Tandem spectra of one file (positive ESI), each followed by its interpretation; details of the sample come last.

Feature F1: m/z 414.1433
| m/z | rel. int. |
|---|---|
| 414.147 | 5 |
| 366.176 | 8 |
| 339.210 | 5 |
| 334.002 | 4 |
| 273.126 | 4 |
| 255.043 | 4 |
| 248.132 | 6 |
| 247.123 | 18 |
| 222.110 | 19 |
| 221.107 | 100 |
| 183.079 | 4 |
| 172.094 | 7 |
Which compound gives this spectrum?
Likely formula C21H23N3O4S ([M+H]+, ion C21H24N3O4S+). Likely class: Benzothiazepines. It comes off at 1.7 min.
Annotated peaks: m/z 221.107 C15H13N2+; m/z 247.123 C17H15N2+; m/z 414.147 precursor
Possible structures for C21H23N3O4S [M+H]+ (probability): O=C(O)COCCN1CCN(C2=Nc3ccccc3S(=O)c3ccccc32)CC1 (in silico), p=20%; something else, p=80%

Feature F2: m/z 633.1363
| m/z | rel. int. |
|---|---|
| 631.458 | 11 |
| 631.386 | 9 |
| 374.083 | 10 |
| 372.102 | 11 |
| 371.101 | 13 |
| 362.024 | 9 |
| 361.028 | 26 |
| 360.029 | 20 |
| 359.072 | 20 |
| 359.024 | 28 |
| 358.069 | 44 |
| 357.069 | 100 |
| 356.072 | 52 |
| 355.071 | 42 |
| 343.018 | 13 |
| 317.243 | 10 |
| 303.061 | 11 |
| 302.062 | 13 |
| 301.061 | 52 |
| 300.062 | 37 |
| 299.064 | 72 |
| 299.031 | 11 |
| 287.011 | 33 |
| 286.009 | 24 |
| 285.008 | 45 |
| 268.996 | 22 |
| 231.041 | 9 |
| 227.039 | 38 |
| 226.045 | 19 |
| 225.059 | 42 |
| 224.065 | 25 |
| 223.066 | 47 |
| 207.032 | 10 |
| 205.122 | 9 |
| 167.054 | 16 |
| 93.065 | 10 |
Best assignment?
Ion formula C27H30NaO16+; adduct and structure open. Another ion of the same compound would help confirm this. It comes off at 11.4 min.
Annotated peaks: m/z 167.054 C5H11O6+; m/z 205.122 C13H17O2+; m/z 225.059 C7H13O8+; m/z 227.039 C6H11O9+; m/z 231.041 C14H8NaO2+; m/z 268.996 C3H9O14+; m/z 299.064 C9H15O11+; m/z 303.061 C17H12NaO4+; m/z 355.071 C8H19O15+; m/z 357.069 C11H17O13+

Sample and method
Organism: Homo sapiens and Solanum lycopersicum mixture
Instrument: maXis
Preparation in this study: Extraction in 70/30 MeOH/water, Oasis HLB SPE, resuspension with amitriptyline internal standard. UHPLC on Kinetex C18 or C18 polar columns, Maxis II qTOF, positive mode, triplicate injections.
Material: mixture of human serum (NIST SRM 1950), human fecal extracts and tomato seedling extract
Extract: 70/30 methanol/water, SPE Oasis HLB
Serum percent: 25
Data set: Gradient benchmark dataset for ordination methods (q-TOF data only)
